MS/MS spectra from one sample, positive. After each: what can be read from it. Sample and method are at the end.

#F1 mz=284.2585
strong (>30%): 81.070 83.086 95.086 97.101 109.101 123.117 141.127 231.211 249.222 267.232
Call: Composition C17H34NO2+; not identified further. Elutes at 10.3 min.
Peak formulas, by exact mass: 267.232 C17H31O2+; 249.222 C17H29O+; 231.211 C17H27+; 141.127 C9H17O+; 123.117 C9H15+; 109.101 C8H13+; 97.101 C7H13+; 95.086 C7H11+; 83.086 C6H11+; 81.070 C6H9+

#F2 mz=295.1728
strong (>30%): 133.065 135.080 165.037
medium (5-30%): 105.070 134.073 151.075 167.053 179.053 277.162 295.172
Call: Ion formula probably C17H27O2S+. Elutes at 10.3 min.
Peak formulas, by exact mass: 295.172 C17H27O2S+ (precursor); 277.162 C17H25OS+; 179.053 C10H11OS+; 167.053 C9H11OS+; 165.037 C9H9OS+; 151.075 C9H11O2+; 135.080 C9H11O+; 134.073 C9H10O+•; 133.065 C9H9O+; 105.070 C8H9+

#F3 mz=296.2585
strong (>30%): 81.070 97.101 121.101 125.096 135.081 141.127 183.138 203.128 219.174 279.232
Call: Composition C18H34NO2+; not identified further. Elutes at 10.3 min.
Peak formulas, by exact mass: 279.232 C18H31O2+; 219.174 C15H23O+; 183.138 C11H19O2+; 141.127 C9H17O+; 135.081 C9H11O+; 125.096 C8H13O+; 121.101 C9H13+; 97.101 C7H13+; 81.070 C6H9+

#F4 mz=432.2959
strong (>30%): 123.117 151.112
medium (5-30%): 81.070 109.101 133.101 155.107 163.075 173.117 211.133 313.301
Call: Likely formula C22H38O7 ([M+NH4]+, ion C22H42NO7+). Elutes at 10.4 min.
Peak formulas, by exact mass: 211.133 C12H19O3+; 173.117 C9H17O3+; 163.075 C10H11O2+; 155.107 C9H15O2+; 151.112 C10H15O+; 133.101 C10H13+; 123.117 C9H15+; 109.101 C8H13+; 81.070 C6H9+

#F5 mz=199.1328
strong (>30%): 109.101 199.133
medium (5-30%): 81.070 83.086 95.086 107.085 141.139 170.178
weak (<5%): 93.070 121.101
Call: Composition C11H19O3+; not identified further. Elutes at 10.4 min.
Peak formulas, by exact mass: 199.133 C11H19O3+ (precursor); 121.101 C9H13+; 109.101 C8H13+; 107.085 C8H11+; 95.086 C7H11+; 93.070 C7H9+; 83.086 C6H11+; 81.070 C6H9+

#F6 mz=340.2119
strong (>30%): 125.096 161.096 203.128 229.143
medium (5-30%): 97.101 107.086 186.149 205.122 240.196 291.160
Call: Ion formula probably C18H30NO5+. Elutes at 10.4 min.
Peak formulas, by exact mass: 291.160 C17H23O4+; 240.196 C14H26NO2+; 229.143 C12H21O4+; 205.122 C13H17O2+; 203.128 C10H19O4+; 186.149 C10H20NO2+; 161.096 C11H13O+; 125.096 C8H13O+; 107.086 C8H11+; 97.101 C7H13+

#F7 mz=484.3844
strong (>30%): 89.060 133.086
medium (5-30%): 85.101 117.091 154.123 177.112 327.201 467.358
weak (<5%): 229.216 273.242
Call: Likely formula C24H50O8 ([M+NH4]+, ion C24H54NO8+). Likely class: Organooxygen compounds. Elutes at 10.4 min.
Peak formulas, by exact mass: 467.358 C24H51O8+; 327.201 C14H31O8+; 229.216 C14H29O2+; 177.112 C8H17O4+; 154.123 C9H16NO+; 133.086 C6H13O3+; 117.091 C6H13O2+; 89.060 C4H9O2+; 85.101 C6H13+
Structure candidates for C24H50O8 [M+NH4]+, most likely first: CCCCCCCCCCOCCOCCOCCOCCOCCOCCOCCO 0.50; something else 0.50

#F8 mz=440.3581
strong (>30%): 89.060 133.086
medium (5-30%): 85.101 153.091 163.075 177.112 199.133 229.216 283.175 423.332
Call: Likely formula C22H46O7 ([M+NH4]+, ion C22H50NO7+). Likely class: Organooxygen compounds. Elutes at 10.4 min.
Peak formulas, by exact mass: 423.332 C22H47O7+; 283.175 C12H27O7+; 229.216 C14H29O2+; 199.133 C11H19O3+; 177.112 C8H17O4+; 163.075 C10H11O2+; 153.091 C9H13O2+; 133.086 C6H13O3+; 89.060 C4H9O2+; 85.101 C6H13+
Structure candidates for C22H46O7 [M+NH4]+, most likely first: CCCCCCCCCCOCCOCCOCCOCCOCCOCCO 0.45; CC(C)CCCCCCCOCCOCCOCCOCCOCCOCCO 0.06; something else 0.49

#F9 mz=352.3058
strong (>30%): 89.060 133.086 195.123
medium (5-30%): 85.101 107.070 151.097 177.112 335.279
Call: Likely formula C18H38O5 ([M+NH4]+, ion C18H42NO5+). Likely class: Organooxygen compounds. Elutes at 10.4 min.
Peak formulas, by exact mass: 335.279 C18H39O5+; 195.123 C8H19O5+; 151.097 C6H15O4+; 107.070 C4H11O3+; 85.101 C6H13+
Structure candidates for C18H38O5 [M+NH4]+, most likely first: 2-[2-[2-(2-decoxyethoxy)ethoxy]ethoxy]ethanol, CCCCCCCCCCOCCOCCOCCOCCO 0.37; 2-[2-[2-[2-(8-methylnonoxy)ethoxy]ethoxy]ethoxy]ethanol, CC(C)CCCCCCCOCCOCCOCCOCCO 0.05; something else 0.58

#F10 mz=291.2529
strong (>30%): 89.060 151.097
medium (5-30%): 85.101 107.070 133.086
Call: Composition C16H35O4+; not identified further. Likely class: Organooxygen compounds. Elutes at 10.4 min.
Peak formulas, by exact mass: 151.097 C6H15O4+; 107.070 C4H11O3+; 85.101 C6H13+

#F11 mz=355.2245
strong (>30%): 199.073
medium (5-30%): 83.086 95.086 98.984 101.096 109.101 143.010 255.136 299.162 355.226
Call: Likely formula C16H35O6P ([M+H]+, ion C16H36O6P+). Likely class: Organic phosphoric acids and derivatives. Elutes at 10.4 min.
Peak formulas, by exact mass: 355.226 C16H36O6P+ (precursor); 299.162 C12H28O6P+; 255.136 C10H24O5P+; 199.073 C6H16O5P+; 143.010 C2H8O5P+; 109.101 C8H13+; 101.096 C6H13O+; 98.984 H4O4P+; 95.086 C7H11+; 83.086 C6H11+
Structure candidates for C16H35O6P [M+H]+, most likely first: CCCCOCCOP(=O)(OCCCC)OCCOCCCC (in silico) 0.22; something else 0.78

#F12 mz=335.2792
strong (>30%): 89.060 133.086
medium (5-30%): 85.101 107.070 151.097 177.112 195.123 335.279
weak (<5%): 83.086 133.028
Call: Likely formula C18H38O5 ([M+H]+, ion C18H39O5+). Likely class: Organooxygen compounds. Elutes at 10.4 min.
Peak formulas, by exact mass: 335.279 C18H39O5+ (precursor); 195.123 C8H19O5+; 151.097 C6H15O4+; 107.070 C4H11O3+; 85.101 C6H13+; 83.086 C6H11+
Structure candidates for C18H38O5 [M+H]+, most likely first: 2-[2-[2-(2-decoxyethoxy)ethoxy]ethoxy]ethanol, CCCCCCCCCCOCCOCCOCCOCCO 0.30; 2-[2-[2-[2-(3-methylnonoxy)ethoxy]ethoxy]ethoxy]ethanol, CCCCCCC(C)CCOCCOCCOCCOCCO 0.07; 2-[2-[2-[2-(8-methylnonoxy)ethoxy]ethoxy]ethoxy]ethanol, CC(C)CCCCCCCOCCOCCOCCOCCO 0.06; 2-[2-[2-[2-(7-methylnonoxy)ethoxy]ethoxy]ethoxy]ethanol, CCC(C)CCCCCCOCCOCCOCCOCCO 0.03; something else 0.54

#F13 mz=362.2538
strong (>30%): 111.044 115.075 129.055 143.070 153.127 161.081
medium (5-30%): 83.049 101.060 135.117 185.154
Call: Composition C18H36NO6+; not identified further. Likely class: Fatty Acyls. Elutes at 10.5 min.
Peak formulas, by exact mass: 185.154 C11H21O2+; 161.081 C7H13O4+; 153.127 C10H17O+; 143.070 C7H11O3+; 135.117 C10H15+; 129.055 C6H9O3+; 115.075 C6H11O2+; 111.044 C6H7O2+; 101.060 C5H9O2+; 83.049 C5H7O+

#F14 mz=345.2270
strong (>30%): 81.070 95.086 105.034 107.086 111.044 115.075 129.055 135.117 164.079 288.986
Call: Likely formula C18H32O6 ([M+H]+, ion C18H33O6+). Likely class: Fatty Acyls. Elutes at 10.5 min.
Peak formulas, by exact mass: 135.117 C10H15+; 129.055 C6H9O3+; 115.075 C6H11O2+; 111.044 C6H7O2+; 107.086 C8H11+; 105.034 C7H5O+; 95.086 C7H11+; 81.070 C6H9+

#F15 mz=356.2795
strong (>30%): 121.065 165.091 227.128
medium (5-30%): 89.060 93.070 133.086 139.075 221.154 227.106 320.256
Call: Likely formula C20H34O4 ([M+NH4]+, ion C20H38NO4+). Likely class: Benzene and substituted derivatives. Elutes at 10.5 min.
Peak formulas, by exact mass: 227.128 C12H19O4+; 165.091 C10H13O2+; 139.075 C8H11O2+; 121.065 C8H9O+; 93.070 C7H9+
Structure candidates for C20H34O4 [M+NH4]+, most likely first: CC(C)(C)CC(C)(C)c1ccc(OCCOCCOCCO)cc1 0.49; something else 0.51

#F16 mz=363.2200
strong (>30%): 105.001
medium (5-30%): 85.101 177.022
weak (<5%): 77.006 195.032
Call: Likely formula C18H34O5S ([M+H]+, ion C18H35O5S+). Likely class: Carboxylic acids and derivatives. Elutes at 10.5 min.
Peak formulas, by exact mass: 177.022 C6H9O4S+; 105.001 C3H5O2S+; 85.101 C6H13+
Structure candidates for C18H34O5S [M+H]+, most likely first: CCCCCCCCCCCCOC(=O)CCS(=O)CCC(=O)O (in silico) 0.12; something else 0.88

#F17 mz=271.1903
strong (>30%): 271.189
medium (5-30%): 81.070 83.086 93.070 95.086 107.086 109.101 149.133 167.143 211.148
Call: Composition C15H27O4+; not identified further. Elutes at 10.5 min.
Peak formulas, by exact mass: 271.189 C15H27O4+ (precursor); 167.143 C11H19O+; 149.133 C11H17+; 109.101 C8H13+; 107.086 C8H11+; 95.086 C7H11+; 93.070 C7H9+; 83.086 C6H11+; 81.070 C6H9+

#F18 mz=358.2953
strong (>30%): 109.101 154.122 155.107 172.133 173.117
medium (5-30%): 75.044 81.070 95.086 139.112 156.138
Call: Composition C20H40NO4+; not identified further. Elutes at 10.6 min.
Peak formulas, by exact mass: 173.117 C9H17O3+; 172.133 C9H18NO2+; 156.138 C9H18NO+; 155.107 C9H15O2+; 154.122 C9H16NO+; 139.112 C9H15O+; 109.101 C8H13+; 95.086 C7H11+; 81.070 C6H9+; 75.044 C3H7O2+

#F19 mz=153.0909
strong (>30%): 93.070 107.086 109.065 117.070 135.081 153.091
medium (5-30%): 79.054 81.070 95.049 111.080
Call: Composition C9H13O2+; not identified further. Elutes at 10.6 min.
Peak formulas, by exact mass: 153.091 C9H13O2+ (precursor); 135.081 C9H11O+; 117.070 C9H9+; 111.080 C7H11O+; 109.065 C7H9O+; 107.086 C8H11+; 95.049 C6H7O+; 93.070 C7H9+; 81.070 C6H9+; 79.054 C6H7+

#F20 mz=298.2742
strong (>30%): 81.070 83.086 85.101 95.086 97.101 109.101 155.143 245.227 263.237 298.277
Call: Composition C18H36NO2+; not identified further. Likely class: Fatty Acyls. Elutes at 10.6 min.
Peak formulas, by exact mass: 298.277 C18H36NO2+ (precursor); 263.237 C18H31O+; 245.227 C18H29+; 155.143 C10H19O+; 109.101 C8H13+; 97.101 C7H13+; 95.086 C7H11+; 85.101 C6H13+; 83.086 C6H11+; 81.070 C6H9+

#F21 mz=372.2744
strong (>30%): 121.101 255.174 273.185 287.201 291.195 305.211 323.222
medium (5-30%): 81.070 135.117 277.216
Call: Likely formula C20H34O5 ([M+NH4]+, ion C20H38NO5+). Elutes at 10.6 min.
Peak formulas, by exact mass: 323.222 C19H31O4+; 305.211 C19H29O3+; 291.195 C18H27O3+; 287.201 C19H27O2+; 277.216 C18H29O2+; 273.185 C18H25O2+; 255.174 C18H23O+; 135.117 C10H15+; 121.101 C9H13+; 81.070 C6H9+

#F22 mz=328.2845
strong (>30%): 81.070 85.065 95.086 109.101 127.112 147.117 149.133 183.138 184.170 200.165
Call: Composition C19H38NO3+; not identified further. Elutes at 10.7 min.
Peak formulas, by exact mass: 200.165 C11H22NO2+; 184.170 C11H22NO+; 183.138 C11H19O2+; 149.133 C11H17+; 147.117 C11H15+; 127.112 C8H15O+; 109.101 C8H13+; 95.086 C7H11+; 85.065 C5H9O+; 81.070 C6H9+

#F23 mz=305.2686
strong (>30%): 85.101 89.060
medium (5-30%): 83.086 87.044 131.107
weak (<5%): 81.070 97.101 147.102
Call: Likely formula C17H36O4 ([M+H]+, ion C17H37O4+). Likely class: Organooxygen compounds. Elutes at 10.7 min.
Peak formulas, by exact mass: 131.107 C7H15O2+; 87.044 C4H7O2+; 85.101 C6H13+; 83.086 C6H11+
Structure candidates for C17H36O4 [M+H]+, most likely first: CCCCCCCCCCOCCOCCOCC(C)O (in silico) 0.17; CCCCCCCCCCOCCOCCOCCCO (in silico) 0.03; something else 0.80

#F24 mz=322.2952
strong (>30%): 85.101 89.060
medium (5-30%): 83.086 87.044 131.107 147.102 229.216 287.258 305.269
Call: Likely formula C17H36O4 ([M+NH4]+, ion C17H40NO4+). Likely class: Organooxygen compounds. Elutes at 10.7 min.
Peak formulas, by exact mass: 305.269 C17H37O4+; 287.258 C17H35O3+; 229.216 C14H29O2+; 147.102 C7H15O3+; 131.107 C7H15O2+; 87.044 C4H7O2+; 85.101 C6H13+; 83.086 C6H11+
Structure candidates for C17H36O4 [M+NH4]+, most likely first: CCCCCCCCCCOCCOCCOCC(C)O (in silico) 0.16; something else 0.84

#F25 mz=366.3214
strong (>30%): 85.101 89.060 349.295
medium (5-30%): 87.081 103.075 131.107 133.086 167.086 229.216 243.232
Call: Likely formula C19H40O5 ([M+NH4]+, ion C19H44NO5+). Likely class: Organooxygen compounds. Elutes at 10.7 min.
Peak formulas, by exact mass: 349.295 C19H41O5+; 131.107 C7H15O2+; 103.075 C5H11O2+; 87.081 C5H11O+; 85.101 C6H13+

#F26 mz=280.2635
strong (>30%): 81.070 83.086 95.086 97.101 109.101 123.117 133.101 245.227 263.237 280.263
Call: Composition C18H34NO+; not identified further. Likely class: Fatty Acyls. Elutes at 10.7 min.
Peak formulas, by exact mass: 280.263 C18H34NO+ (precursor); 263.237 C18H31O+; 245.227 C18H29+; 133.101 C10H13+; 123.117 C9H15+; 109.101 C8H13+; 97.101 C7H13+; 95.086 C7H11+; 83.086 C6H11+; 81.070 C6H9+

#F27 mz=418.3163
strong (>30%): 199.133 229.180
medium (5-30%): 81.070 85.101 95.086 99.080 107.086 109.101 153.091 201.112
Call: Likely formula C22H40O6 ([M+NH4]+, ion C22H44NO6+). Elutes at 10.8 min.
Peak formulas, by exact mass: 229.180 C13H25O3+; 201.112 C10H17O4+; 199.133 C11H19O3+; 153.091 C9H13O2+; 109.101 C8H13+; 107.086 C8H11+; 99.080 C6H11O+; 95.086 C7H11+; 85.101 C6H13+; 81.070 C6H9+

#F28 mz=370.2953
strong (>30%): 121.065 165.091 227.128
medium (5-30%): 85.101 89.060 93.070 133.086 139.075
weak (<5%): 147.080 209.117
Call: Likely formula C21H36O4 ([M+NH4]+, ion C21H40NO4+). Likely class: Phenol ethers. Elutes at 10.8 min.
Peak formulas, by exact mass: 227.128 C12H19O4+; 165.091 C10H13O2+; 147.080 C10H11O+; 139.075 C8H11O2+; 121.065 C8H9O+; 93.070 C7H9+; 85.101 C6H13+
Structure candidates for C21H36O4 [M+NH4]+, most likely first: CCCCCCC(C)(C)c1ccc(OCCOCCOCCO)cc1 0.29; something else 0.71

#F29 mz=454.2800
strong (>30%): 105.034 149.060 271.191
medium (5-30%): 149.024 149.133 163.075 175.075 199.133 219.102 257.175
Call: Likely formula C24H36O7 ([M+NH4]+, ion C24H40NO7+). Elutes at 10.8 min.
Peak formulas, by exact mass: 271.191 C15H27O4+; 257.175 C14H25O4+; 219.102 C13H15O3+; 199.133 C11H19O3+; 175.075 C11H11O2+; 163.075 C10H11O2+; 149.133 C11H17+; 149.060 C9H9O2+; 149.024 C8H5O3+; 105.034 C7H5O+

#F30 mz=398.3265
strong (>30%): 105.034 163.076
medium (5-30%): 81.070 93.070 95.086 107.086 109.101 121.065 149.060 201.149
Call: Ion formula probably C23H44NO4+. Elutes at 10.8 min.
Peak formulas, by exact mass: 201.149 C11H21O3+; 163.076 C10H11O2+; 149.060 C9H9O2+; 121.065 C8H9O+; 109.101 C8H13+; 107.086 C8H11+; 105.034 C7H5O+; 95.086 C7H11+; 93.070 C7H9+; 81.070 C6H9+

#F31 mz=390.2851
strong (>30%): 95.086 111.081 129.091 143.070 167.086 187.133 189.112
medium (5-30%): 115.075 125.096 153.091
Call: Composition C20H40NO6+; not identified further. Elutes at 10.8 min.
Peak formulas, by exact mass: 189.112 C9H17O4+; 187.133 C10H19O3+; 167.086 C13H11+; 153.091 C9H13O2+; 143.070 C7H11O3+; 129.091 C7H13O2+; 125.096 C8H13O+; 115.075 C6H11O2+; 111.081 C7H11O+; 95.086 C7H11+

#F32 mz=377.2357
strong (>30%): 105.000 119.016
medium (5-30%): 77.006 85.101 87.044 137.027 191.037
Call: Likely formula C19H36O5S ([M+H]+, ion C19H37O5S+). Likely class: Carboxylic acids and derivatives. Elutes at 10.9 min.
Peak formulas, by exact mass: 191.037 C7H11O4S+; 137.027 C4H9O3S+; 119.016 C4H7O2S+; 105.000 C3H5O2S+; 87.044 C4H7O2+; 85.101 C6H13+; 77.006 C2H5OS+

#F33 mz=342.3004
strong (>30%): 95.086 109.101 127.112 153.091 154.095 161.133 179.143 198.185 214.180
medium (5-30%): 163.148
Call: Composition C20H40NO3+; not identified further. Elutes at 10.9 min.
Peak formulas, by exact mass: 214.180 C12H24NO2+; 198.185 C12H24NO+; 179.143 C12H19O+; 163.148 C12H19+; 161.133 C12H17+; 153.091 C9H13O2+; 127.112 C8H15O+; 109.101 C8H13+; 95.086 C7H11+

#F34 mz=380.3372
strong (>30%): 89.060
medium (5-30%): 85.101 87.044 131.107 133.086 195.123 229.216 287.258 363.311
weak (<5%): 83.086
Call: 3,6,9,12-Tetraoxatetracosan-1-ol, CCCCCCCCCCCCOCCOCCOCCOCCO or a close isomer (C20H42O5, [M+NH4]+). Likely class: Organooxygen compounds. Elutes at 10.9 min.
Peak formulas, by exact mass: 363.311 C20H43O5+; 287.258 C17H35O3+; 195.123 C8H19O5+; 131.107 C7H15O2+; 87.044 C4H7O2+; 85.101 C6H13+; 83.086 C6H11+
Structure candidates for C20H42O5 [M+NH4]+, most likely first: 3,6,9,12-Tetraoxatetracosan-1-ol, CCCCCCCCCCCCOCCOCCOCCOCCO 0.33; CCCCCCCCCCOCCOCCOCC(C)OCC(C)O (in silico) 0.07; something else 0.60

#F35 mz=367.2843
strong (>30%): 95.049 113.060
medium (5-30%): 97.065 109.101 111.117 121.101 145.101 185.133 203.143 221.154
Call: Composition C22H39O4+; not identified further. Elutes at 10.9 min.
Peak formulas, by exact mass: 221.154 C14H21O2+; 185.133 C14H17+; 145.101 C11H13+; 121.101 C9H13+; 113.060 C6H9O2+; 111.117 C8H15+; 109.101 C8H13+; 97.065 C6H9O+; 95.049 C6H7O+

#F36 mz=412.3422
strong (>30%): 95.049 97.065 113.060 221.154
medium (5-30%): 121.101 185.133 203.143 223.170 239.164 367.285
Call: Composition C24H46NO4+; not identified further. Elutes at 10.9 min.
Peak formulas, by exact mass: 367.285 C22H39O4+; 239.164 C14H23O3+; 223.170 C14H23O2+; 221.154 C14H21O2+; 203.143 C14H19O+; 185.133 C14H17+; 121.101 C9H13+; 113.060 C6H9O2+; 97.065 C6H9O+; 95.049 C6H7O+

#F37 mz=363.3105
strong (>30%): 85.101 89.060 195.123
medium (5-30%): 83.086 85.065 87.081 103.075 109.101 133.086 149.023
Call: Likely formula C20H42O5 ([M+H]+, ion C20H43O5+). Likely class: Organooxygen compounds. Elutes at 10.9 min.
Peak formulas, by exact mass: 195.123 C8H19O5+; 109.101 C8H13+; 103.075 C5H11O2+; 87.081 C5H11O+; 85.101 C6H13+; 85.065 C5H9O+; 83.086 C6H11+

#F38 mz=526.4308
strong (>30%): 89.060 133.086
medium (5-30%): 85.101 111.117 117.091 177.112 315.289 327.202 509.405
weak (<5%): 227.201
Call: Likely formula C27H56O8 ([M+NH4]+, ion C27H60NO8+). Likely class: Organooxygen compounds. Elutes at 11.0 min.
Peak formulas, by exact mass: 509.405 C27H57O8+; 327.202 C14H31O8+; 227.201 C14H27O2+; 117.091 C6H13O2+; 111.117 C8H15+; 85.101 C6H13+
Structure candidates for C27H56O8 [M+NH4]+, most likely first: CCCCCCCCCCCCCOCCOCCOCCOCCOCCOCCOCCO 0.19; CCCCCCCCCCCC(C)OCCOCCOCCOCCOCCOCCOCCO (in silico) 0.10; something else 0.71

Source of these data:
Source given for the study: environmental samples
Mass spectrometer: Q Exactive
Study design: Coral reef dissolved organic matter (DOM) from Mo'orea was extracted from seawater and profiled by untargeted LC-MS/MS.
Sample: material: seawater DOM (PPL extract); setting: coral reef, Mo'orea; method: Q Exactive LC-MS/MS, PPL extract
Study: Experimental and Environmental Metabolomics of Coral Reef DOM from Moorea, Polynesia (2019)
